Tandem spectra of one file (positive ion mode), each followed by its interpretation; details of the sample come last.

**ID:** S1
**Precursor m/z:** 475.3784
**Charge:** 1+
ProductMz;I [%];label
141.0917;5;C8H13O2+
191.1791;5;C14H23+
207.1737;6;C14H23O+
421.3486;4;
439.3575;18;C30H47O2+ (loss of 2 H2O)
457.3688;100;C30H49O3+ (loss of H2O)
458.3711;24;
475.3782;29;C30H51O4+ (precursor)
ID: The ion is C30H51O4+. tR 6.3 min.

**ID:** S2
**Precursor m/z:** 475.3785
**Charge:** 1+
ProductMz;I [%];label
141.0910;5;C8H13O2+
439.3569;17;C30H47O2+ (loss of 2 H2O)
440.3609;4;
457.3688;100;C30H49O3+ (loss of H2O)
458.3720;22;
475.3776;29;C30H51O4+ (precursor)
ID: The ion is C30H51O4+. tR 6.3 min.

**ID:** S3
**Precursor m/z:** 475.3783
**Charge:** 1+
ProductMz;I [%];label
141.0906;4;C8H13O2+
207.1760;5;
439.3562;14;C30H47O2+ (loss of 2 H2O)
457.3679;100;C30H49O3+ (loss of H2O)
458.3712;23;
475.3786;34;C30H51O4+ (precursor)
ID: The ion is C30H51O4+. tR 6.3 min.

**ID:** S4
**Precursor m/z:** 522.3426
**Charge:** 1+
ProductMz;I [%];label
95.0493;15;C6H7O+
107.0853;41;C8H11+
125.0961;85;C8H13O+
165.0909;100;C10H13O2+
177.0907;16;C11H13O2+
205.1214;25;C13H17O2+
231.1370;19;C15H19O2+
453.2997;23;
471.3787;15;
487.3055;15;C29H43O6+ (loss of H2O + NH3)
ID: Likely formula C29H44O7 ([M+NH4]+, ion C29H48NO7+). tR 6.3 min.

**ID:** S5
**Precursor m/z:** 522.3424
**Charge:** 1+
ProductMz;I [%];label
107.0856;31;C8H11+
125.0961;74;C8H13O+
159.1181;13;
165.0907;100;C10H13O2+
203.1061;14;C13H15O2+
205.1223;23;C13H17O2+
231.1372;18;C15H19O2+
243.1372;15;C16H19O2+
453.2993;20;
471.3808;16;
ID: Likely formula C29H44O7 ([M+NH4]+, ion C29H48NO7+). tR 6.4 min.

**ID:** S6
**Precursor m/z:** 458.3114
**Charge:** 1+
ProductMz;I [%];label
97.0277;14;C5H5O2+
99.0444;5;C5H7O2+
127.0385;17;C6H7O3+
145.0494;11;C6H9O4+
261.2207;21;C18H29O+ (loss of C6H15NO6)
279.2328;6;C18H31O2+ (loss of C6H13NO5)
387.2550;5;
405.2639;9;C24H37O5+ (loss of 2 H2O + NH3)
423.2728;100;C24H39O6+ (loss of H2O + NH3)
424.2757;16;
ID: Likely formula C24H40O7 ([M+NH4]+, ion C24H44NO7+). tR 6.4 min.

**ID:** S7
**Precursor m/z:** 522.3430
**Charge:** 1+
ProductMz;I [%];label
95.0491;15;C6H7O+
107.0853;14;C8H11+
125.0962;21;C8H13O+
165.0904;100;C10H13O2+
177.0905;14;C11H13O2+
205.1221;21;C13H17O2+
231.1377;18;C15H19O2+
243.1382;14;C16H19O2+
471.3796;12;
487.3049;13;C29H43O6+ (loss of H2O + NH3)
ID: Likely formula C29H44O7 ([M+NH4]+, ion C29H48NO7+). tR 6.4 min.

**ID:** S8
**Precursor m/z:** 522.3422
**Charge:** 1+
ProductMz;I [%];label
95.0497;17;C6H7O+
159.1173;15;
165.0909;100;C10H13O2+
177.0909;14;C11H13O2+
203.1063;14;C13H15O2+
205.1222;23;C13H17O2+
231.1376;19;C15H19O2+
243.1373;15;C16H19O2+
471.3822;16;
487.3048;14;C29H43O6+ (loss of H2O + NH3)
ID: Likely formula C29H44O7 ([M+NH4]+, ion C29H48NO7+). tR 6.4 min.

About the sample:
Source given for the study: eudicotyledons
Mass spectrometer: Maxis II q-TOF
Preparation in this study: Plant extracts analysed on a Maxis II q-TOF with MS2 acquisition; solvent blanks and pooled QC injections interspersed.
Study: Various plant parts
